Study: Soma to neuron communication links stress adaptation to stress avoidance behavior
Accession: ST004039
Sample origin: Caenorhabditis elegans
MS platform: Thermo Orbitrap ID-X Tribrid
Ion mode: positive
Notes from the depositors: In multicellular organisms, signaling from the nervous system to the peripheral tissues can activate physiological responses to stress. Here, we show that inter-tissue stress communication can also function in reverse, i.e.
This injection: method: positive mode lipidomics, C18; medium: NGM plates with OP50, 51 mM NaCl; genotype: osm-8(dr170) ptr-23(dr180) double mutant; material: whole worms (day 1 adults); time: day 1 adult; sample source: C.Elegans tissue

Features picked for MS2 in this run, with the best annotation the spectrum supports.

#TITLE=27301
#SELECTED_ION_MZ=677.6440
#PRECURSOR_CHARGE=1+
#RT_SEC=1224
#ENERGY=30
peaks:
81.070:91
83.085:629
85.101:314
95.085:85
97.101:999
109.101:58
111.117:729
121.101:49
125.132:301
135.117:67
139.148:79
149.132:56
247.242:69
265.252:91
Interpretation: Tentative composition C44H85O4+. (p = 0.72).
Peak assignments: 81.070 C6H9+ | 83.085 C6H11+ | 85.101 C6H13+ | 95.085 C7H11+ | 97.101 C7H13+ | 109.101 C8H13+ | 111.117 C8H15+ | 121.101 C9H13+ | 125.132 C9H17+ | 135.117 C10H15+ | 139.148 C10H19+ | 149.132 C11H17+ | 247.242 C18H31+ | 265.252 C18H33O+

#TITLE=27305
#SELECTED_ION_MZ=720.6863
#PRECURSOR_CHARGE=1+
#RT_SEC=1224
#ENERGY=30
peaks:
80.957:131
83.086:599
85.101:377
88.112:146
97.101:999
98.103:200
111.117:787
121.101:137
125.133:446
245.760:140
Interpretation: Composition C46H90NO4+; not identified further. (p = 0.95).
Peak assignments: 83.086 C6H11+ | 85.101 C6H13+ | 97.101 C7H13+ | 111.117 C8H15+ | 121.101 C9H13+ | 125.133 C9H17+

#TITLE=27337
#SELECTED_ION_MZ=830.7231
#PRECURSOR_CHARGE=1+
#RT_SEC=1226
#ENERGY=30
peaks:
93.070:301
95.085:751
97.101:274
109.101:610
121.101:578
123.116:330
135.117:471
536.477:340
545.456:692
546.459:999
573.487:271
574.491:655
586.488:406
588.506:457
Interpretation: Lipid: TG 49:4 (C52H92O6, [M+NH4]+).
Peak assignments: 93.070 C7H9+ | 95.085 C7H11+ | 97.101 C7H13+ | 109.101 C8H13+ | 121.101 C9H13+ | 123.116 C9H15+ | 135.117 C10H15+ | 545.456 C35H61O4+ | 573.487 C37H65O4+

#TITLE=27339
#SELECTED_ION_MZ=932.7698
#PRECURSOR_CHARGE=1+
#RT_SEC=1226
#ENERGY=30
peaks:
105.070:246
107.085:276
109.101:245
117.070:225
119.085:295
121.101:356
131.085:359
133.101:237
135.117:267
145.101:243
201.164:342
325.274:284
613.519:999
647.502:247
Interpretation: Lipid: TG 57:9 (C60H98O6, [M+NH4]+).
Peak assignments: 105.070 C8H9+ | 107.085 C8H11+ | 109.101 C8H13+ | 117.070 C9H9+ | 119.085 C9H11+ | 121.101 C9H13+ | 131.085 C10H11+ | 133.101 C10H13+ | 135.117 C10H15+ | 145.101 C11H13+ | 201.164 C15H21+ | 325.274 C20H37O3+ | 613.519 C40H69O4+ | 647.502 C43H67O4+

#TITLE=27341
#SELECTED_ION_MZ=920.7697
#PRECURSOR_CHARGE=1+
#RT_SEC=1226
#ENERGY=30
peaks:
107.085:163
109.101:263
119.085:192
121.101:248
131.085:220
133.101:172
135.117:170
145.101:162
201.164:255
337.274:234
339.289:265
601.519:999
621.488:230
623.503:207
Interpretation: triacylglycerol; TG 56:8; C59H98O6; [M+NH4]+.
Peak assignments: 107.085 C8H11+ | 109.101 C8H13+ | 119.085 C9H11+ | 121.101 C9H13+ | 131.085 C10H11+ | 133.101 C10H13+ | 135.117 C10H15+ | 145.101 C11H13+ | 201.164 C15H21+ | 337.274 C21H37O3+ | 339.289 C21H39O3+ | 601.519 C39H69O4+ | 621.488 C41H65O4+ | 623.503 C41H67O4+

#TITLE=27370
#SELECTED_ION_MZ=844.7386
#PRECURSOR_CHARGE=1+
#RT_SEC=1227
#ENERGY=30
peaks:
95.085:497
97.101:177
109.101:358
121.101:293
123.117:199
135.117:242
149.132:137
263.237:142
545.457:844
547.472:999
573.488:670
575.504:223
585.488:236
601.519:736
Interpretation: [M+NH4]+ of TG 50:4, C53H94O6 (rule-based lipid annotation).
Peak assignments: 95.085 C7H11+ | 97.101 C7H13+ | 109.101 C8H13+ | 121.101 C9H13+ | 123.117 C9H15+ | 135.117 C10H15+ | 149.132 C11H17+ | 263.237 C18H31O+ | 545.457 C35H61O4+ | 547.472 C35H63O4+ | 573.488 C37H65O4+ | 575.504 C37H67O4+ | 585.488 C38H65O4+ | 601.519 C39H69O4+

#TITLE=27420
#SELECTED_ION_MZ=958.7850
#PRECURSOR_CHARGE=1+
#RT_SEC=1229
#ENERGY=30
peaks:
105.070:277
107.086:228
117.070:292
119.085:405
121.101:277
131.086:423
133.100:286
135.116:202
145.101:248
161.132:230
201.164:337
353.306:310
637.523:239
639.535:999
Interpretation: Composition C62H104NO6+; not identified further. Likely class: Glycerolipids. (p = 1.00).
Peak assignments: 105.070 C8H9+ | 107.086 C8H11+ | 117.070 C9H9+ | 119.085 C9H11+ | 121.101 C9H13+ | 131.086 C10H11+ | 133.100 C10H13+ | 135.116 C10H15+ | 145.101 C11H13+ | 161.132 C12H17+ | 201.164 C15H21+ | 353.306 C25H39N+• | 639.535 C42H71O4+

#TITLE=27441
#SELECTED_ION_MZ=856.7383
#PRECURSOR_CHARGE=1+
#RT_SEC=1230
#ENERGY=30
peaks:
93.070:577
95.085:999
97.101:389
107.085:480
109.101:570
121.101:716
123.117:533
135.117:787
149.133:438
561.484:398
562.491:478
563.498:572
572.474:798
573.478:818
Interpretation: Composition C54H98NO6+; not identified further. Likely class: Glycerolipids. (p = 0.97).
Peak assignments: 93.070 C7H9+ | 95.085 C7H11+ | 97.101 C7H13+ | 107.085 C8H11+ | 109.101 C8H13+ | 121.101 C9H13+ | 123.117 C9H15+ | 135.117 C10H15+ | 149.133 C11H17+

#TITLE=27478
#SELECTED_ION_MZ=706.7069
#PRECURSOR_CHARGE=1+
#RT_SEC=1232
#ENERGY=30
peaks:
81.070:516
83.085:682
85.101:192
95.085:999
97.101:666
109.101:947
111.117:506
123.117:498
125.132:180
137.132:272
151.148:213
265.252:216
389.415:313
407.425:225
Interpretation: Likely formula C46H88O3 ([M+NH4]+, ion C46H92NO3+). (p = 0.98).
Peak assignments: 81.070 C6H9+ | 83.085 C6H11+ | 85.101 C6H13+ | 95.085 C7H11+ | 97.101 C7H13+ | 109.101 C8H13+ | 111.117 C8H15+ | 123.117 C9H15+ | 125.132 C9H17+ | 137.132 C10H17+ | 151.148 C11H19+ | 265.252 C18H33O+ | 389.415 C28H53+ | 407.425 C28H55O+

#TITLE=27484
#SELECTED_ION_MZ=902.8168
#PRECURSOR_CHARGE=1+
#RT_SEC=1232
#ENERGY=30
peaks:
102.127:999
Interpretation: Composition C57H108NO6+; not identified further. (p = 0.99)

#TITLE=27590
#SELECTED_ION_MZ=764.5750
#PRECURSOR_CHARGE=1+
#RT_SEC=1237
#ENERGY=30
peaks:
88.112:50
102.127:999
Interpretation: No confident match or formula.

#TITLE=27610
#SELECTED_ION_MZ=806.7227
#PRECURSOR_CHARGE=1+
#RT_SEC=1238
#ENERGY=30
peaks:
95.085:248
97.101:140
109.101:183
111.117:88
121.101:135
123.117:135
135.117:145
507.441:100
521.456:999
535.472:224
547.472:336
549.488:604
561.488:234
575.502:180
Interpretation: Lipid: TG 47:2 (C50H92O6, [M+NH4]+).
Peak assignments: 95.085 C7H11+ | 97.101 C7H13+ | 109.101 C8H13+ | 111.117 C8H15+ | 121.101 C9H13+ | 123.117 C9H15+ | 135.117 C10H15+ | 507.441 C32H59O4+ | 521.456 C33H61O4+ | 535.472 C34H63O4+ | 547.472 C35H63O4+ | 549.488 C35H65O4+ | 561.488 C36H65O4+ | 575.502 C37H67O4+

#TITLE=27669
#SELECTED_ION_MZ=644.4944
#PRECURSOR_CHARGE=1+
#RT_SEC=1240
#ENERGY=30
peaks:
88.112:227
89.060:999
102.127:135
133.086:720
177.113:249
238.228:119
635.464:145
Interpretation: Composition C32H70NO11+; not identified further. (p = 0.96).
Peak assignments: 89.060 C4H9O2+ | 133.086 C6H13O3+ | 177.113 C8H17O4+

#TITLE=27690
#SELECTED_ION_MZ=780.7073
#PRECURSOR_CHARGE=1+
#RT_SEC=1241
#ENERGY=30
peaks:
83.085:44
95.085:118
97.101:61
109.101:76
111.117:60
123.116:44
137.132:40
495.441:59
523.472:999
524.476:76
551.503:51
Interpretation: Tentative composition C48H94NO6+.
Peak assignments: 83.085 C6H11+ | 95.085 C7H11+ | 97.101 C7H13+ | 109.101 C8H13+ | 111.117 C8H15+ | 123.116 C9H15+ | 495.441 C31H59O4+ | 523.472 C33H63O4+ | 551.503 C35H67O4+

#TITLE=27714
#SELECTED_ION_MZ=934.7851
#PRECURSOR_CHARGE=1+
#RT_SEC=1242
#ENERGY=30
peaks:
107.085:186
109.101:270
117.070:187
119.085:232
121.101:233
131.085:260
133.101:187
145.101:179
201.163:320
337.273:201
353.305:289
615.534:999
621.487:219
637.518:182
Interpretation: Likely formula C60H100O6 ([M+NH4]+, ion C60H104NO6+). Likely class: Glycerolipids. (p = 0.99).
Peak assignments: 107.085 C8H11+ | 109.101 C8H13+ | 117.070 C9H9+ | 119.085 C9H11+ | 121.101 C9H13+ | 131.085 C10H11+ | 133.101 C10H13+ | 145.101 C11H13+ | 201.163 C15H21+ | 337.273 C21H37O3+ | 353.305 C22H41O3+ | 615.534 C40H71O4+ | 621.487 C41H65O4+ | 637.518 C42H69O4+

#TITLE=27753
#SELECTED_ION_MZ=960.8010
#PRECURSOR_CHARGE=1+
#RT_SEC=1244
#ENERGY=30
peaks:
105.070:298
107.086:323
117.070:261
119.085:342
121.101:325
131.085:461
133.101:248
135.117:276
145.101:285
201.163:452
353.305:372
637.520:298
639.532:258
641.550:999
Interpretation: Level 3: TG 59:9 | C62H102O6 | [M+NH4]+.
Peak assignments: 105.070 C8H9+ | 107.086 C8H11+ | 117.070 C9H9+ | 119.085 C9H11+ | 121.101 C9H13+ | 131.085 C10H11+ | 133.101 C10H13+ | 135.117 C10H15+ | 145.101 C11H13+ | 201.163 C15H21+ | 353.305 C22H41O3+ | 639.532 C42H71O4+ | 641.550 C42H73O4+

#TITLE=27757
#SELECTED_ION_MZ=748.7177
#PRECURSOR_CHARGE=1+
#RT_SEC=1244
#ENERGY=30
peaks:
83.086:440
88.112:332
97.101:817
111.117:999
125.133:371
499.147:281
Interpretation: Level 4: C48H94NO4+.
Peak assignments: 83.086 C6H11+ | 88.112 C5H14N+ | 97.101 C7H13+ | 111.117 C8H15+ | 125.133 C9H17+

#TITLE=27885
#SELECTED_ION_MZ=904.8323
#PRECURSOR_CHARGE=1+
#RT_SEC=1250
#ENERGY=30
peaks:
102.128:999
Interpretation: Composition C57H110NO6+; not identified further. Likely class: Glycerolipids. (p = 0.91)

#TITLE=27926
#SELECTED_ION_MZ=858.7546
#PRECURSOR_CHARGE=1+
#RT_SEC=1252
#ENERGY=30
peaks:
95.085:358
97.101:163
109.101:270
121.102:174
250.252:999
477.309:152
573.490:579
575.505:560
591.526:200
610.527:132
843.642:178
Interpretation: Composition C54H100NO6+; not identified further. Likely class: Glycerolipids. (p = 0.99).
Peak assignments: 95.085 C7H11+ | 97.101 C7H13+ | 109.101 C8H13+ | 121.102 C9H13+ | 250.252 C17H32N+

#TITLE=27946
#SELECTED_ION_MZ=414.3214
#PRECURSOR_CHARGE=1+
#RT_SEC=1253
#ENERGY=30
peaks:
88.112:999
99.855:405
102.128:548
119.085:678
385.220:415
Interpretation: Composition C23H44NO5+; not identified further. (p = 0.91).
Peak assignments: 88.112 C5H14N+ | 102.128 C6H16N+ | 119.085 C9H11+

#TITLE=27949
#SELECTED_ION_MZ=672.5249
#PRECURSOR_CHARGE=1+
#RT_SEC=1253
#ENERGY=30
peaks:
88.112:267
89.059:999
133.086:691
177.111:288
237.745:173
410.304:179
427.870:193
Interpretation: Composition C34H74NO11+; not identified further. (p = 0.99).
Peak assignments: 89.059 C4H9O2+ | 133.086 C6H13O3+ | 177.111 C8H17O4+

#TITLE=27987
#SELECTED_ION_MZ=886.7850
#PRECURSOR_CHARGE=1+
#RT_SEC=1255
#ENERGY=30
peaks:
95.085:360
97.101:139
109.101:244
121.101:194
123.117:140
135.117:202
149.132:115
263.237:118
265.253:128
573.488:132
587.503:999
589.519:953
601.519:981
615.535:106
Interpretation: triacylglycerol; TG 53:4; C56H100O6; [M+NH4]+. Only the total of carbons and double bonds is known.
Peak assignments: 95.085 C7H11+ | 97.101 C7H13+ | 109.101 C8H13+ | 121.101 C9H13+ | 123.117 C9H15+ | 135.117 C10H15+ | 149.132 C11H17+ | 263.237 C18H31O+ | 265.253 C18H33O+ | 573.488 C37H65O4+ | 587.503 C38H67O4+ | 589.519 C38H69O4+ | 601.519 C39H69O4+ | 615.535 C40H71O4+

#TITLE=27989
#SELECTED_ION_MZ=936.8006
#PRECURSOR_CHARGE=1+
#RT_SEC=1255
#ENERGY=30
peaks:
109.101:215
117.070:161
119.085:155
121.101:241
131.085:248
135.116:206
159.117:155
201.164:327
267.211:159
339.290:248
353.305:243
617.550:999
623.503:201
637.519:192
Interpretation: Likely formula C60H102O6 ([M+NH4]+, ion C60H106NO6+). Likely class: Glycerolipids. (p = 0.99).
Peak assignments: 109.101 C8H13+ | 117.070 C9H9+ | 119.085 C9H11+ | 121.101 C9H13+ | 131.085 C10H11+ | 135.116 C10H15+ | 159.117 C12H15+ | 201.164 C15H21+ | 267.211 C20H27+ | 339.290 C21H39O3+ | 353.305 C22H41O3+ | 617.550 C40H73O4+ | 623.503 C41H67O4+ | 637.519 C42H69O4+

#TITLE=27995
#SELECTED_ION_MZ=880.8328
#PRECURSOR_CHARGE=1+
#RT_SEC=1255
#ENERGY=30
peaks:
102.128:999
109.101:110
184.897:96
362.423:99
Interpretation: Composition C55H110NO6+; not identified further. Likely class: Glycerolipids. (p = 0.93).
Peak assignments: 109.101 C8H13+

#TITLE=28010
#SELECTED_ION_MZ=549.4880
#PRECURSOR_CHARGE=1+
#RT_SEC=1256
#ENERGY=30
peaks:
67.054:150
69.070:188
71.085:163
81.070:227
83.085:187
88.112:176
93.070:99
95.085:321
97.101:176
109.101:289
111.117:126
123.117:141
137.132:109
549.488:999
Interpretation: Composition C35H65O4+; not identified further. Likely class: Glycerolipids. (p = 1.00).
Peak assignments: 67.054 C5H7+ | 69.070 C5H9+ | 71.085 C5H11+ | 81.070 C6H9+ | 83.085 C6H11+ | 93.070 C7H9+ | 95.085 C7H11+ | 97.101 C7H13+ | 109.101 C8H13+ | 111.117 C8H15+ | 123.117 C9H15+ | 137.132 C10H17+ | 549.488 C35H65O4+ (precursor)

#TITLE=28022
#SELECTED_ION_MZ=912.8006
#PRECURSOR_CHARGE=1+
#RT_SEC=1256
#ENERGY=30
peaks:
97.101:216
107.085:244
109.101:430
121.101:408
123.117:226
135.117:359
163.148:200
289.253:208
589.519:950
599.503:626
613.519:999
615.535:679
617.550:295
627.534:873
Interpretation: Composition C58H106NO6+; not identified further. Likely class: Glycerolipids. (p = 0.99).
Peak assignments: 97.101 C7H13+ | 107.085 C8H11+ | 109.101 C8H13+ | 121.101 C9H13+ | 123.117 C9H15+ | 135.117 C10H15+ | 163.148 C12H19+ | 289.253 C20H33O+ | 589.519 C38H69O4+ | 599.503 C39H67O4+ | 613.519 C40H69O4+ | 615.535 C40H71O4+ | 617.550 C40H73O4+ | 627.534 C41H71O4+

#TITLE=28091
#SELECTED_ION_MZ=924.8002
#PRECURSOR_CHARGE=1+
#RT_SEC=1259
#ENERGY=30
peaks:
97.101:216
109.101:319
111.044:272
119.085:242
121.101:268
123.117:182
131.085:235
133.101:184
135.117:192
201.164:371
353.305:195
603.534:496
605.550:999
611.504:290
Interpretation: Likely formula C59H102O6 ([M+NH4]+, ion C59H106NO6+). Likely class: Glycerolipids. (p = 0.97).
Peak assignments: 97.101 C7H13+ | 109.101 C8H13+ | 111.044 C6H7O2+ | 119.085 C9H11+ | 121.101 C9H13+ | 123.117 C9H15+ | 131.085 C10H11+ | 133.101 C10H13+ | 135.117 C10H15+ | 201.164 C15H21+ | 353.305 C22H41O3+ | 603.534 C39H71O4+ | 605.550 C39H73O4+ | 611.504 C40H67O4+

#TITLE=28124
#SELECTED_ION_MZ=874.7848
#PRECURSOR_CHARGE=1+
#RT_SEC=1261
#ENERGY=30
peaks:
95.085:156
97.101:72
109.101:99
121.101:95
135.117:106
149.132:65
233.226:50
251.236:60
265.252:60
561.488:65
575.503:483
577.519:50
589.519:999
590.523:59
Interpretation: Lipid: TG 52:3 (C55H100O6, [M+NH4]+). Only the total of carbons and double bonds is known.
Peak assignments: 95.085 C7H11+ | 97.101 C7H13+ | 109.101 C8H13+ | 121.101 C9H13+ | 135.117 C10H15+ | 149.132 C11H17+ | 233.226 C17H29+ | 251.236 C17H31O+ | 265.252 C18H33O+ | 561.488 C36H65O4+ | 575.503 C37H67O4+ | 577.519 C37H69O4+ | 589.519 C38H69O4+

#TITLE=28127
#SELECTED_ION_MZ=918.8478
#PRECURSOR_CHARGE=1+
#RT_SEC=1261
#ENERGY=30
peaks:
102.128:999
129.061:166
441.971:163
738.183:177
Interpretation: Composition C58H112NO6+; not identified further. Likely class: Glycerolipids. (p = 0.94)

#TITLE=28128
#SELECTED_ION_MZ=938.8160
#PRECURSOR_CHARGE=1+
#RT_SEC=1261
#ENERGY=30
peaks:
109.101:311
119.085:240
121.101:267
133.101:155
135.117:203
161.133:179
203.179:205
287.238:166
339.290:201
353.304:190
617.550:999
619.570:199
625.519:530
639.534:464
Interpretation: Likely formula C60H104O6 ([M+NH4]+, ion C60H108NO6+). Likely class: Glycerolipids. (p = 1.00).
Peak assignments: 109.101 C8H13+ | 119.085 C9H11+ | 121.101 C9H13+ | 133.101 C10H13+ | 135.117 C10H15+ | 161.133 C12H17+ | 203.179 C15H23+ | 353.304 C22H41O3+ | 617.550 C40H73O4+ | 625.519 C41H69O4+ | 639.534 C42H71O4+

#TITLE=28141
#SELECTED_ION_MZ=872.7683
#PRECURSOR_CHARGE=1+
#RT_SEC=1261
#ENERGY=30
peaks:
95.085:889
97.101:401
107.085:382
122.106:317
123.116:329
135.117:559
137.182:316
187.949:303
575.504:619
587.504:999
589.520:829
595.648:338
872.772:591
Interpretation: triacylglycerol; TG 52:4; C55H98O6; [M+NH4]+.
Peak assignments: 95.085 C7H11+ | 97.101 C7H13+ | 107.085 C8H11+ | 123.116 C9H15+ | 135.117 C10H15+ | 575.504 C37H67O4+ | 587.504 C38H67O4+ | 872.772 C55H102NO6+ (precursor)

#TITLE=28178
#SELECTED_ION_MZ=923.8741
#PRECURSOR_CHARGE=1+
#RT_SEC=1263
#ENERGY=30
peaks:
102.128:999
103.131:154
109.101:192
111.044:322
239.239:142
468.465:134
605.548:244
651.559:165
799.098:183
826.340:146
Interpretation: Composition C57H115N2O6+; not identified further. Another ion of the same compound would help confirm this. (p = 0.95).
Peak assignments: 102.128 C6H16N+ | 109.101 C8H13+ | 111.044 C6H7O2+

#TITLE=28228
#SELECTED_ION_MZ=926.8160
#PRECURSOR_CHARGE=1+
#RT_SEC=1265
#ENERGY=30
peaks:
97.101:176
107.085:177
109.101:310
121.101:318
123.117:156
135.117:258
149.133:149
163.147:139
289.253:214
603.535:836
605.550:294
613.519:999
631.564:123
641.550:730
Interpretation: Level 3: TG 56:5 | C59H104O6 | [M+NH4]+.
Peak assignments: 97.101 C7H13+ | 107.085 C8H11+ | 109.101 C8H13+ | 121.101 C9H13+ | 123.117 C9H15+ | 135.117 C10H15+ | 149.133 C11H17+ | 163.147 C12H19+ | 289.253 C20H33O+ | 603.535 C39H71O4+ | 605.550 C39H73O4+ | 613.519 C40H69O4+ | 631.564 C41H75O4+ | 641.550 C42H73O4+
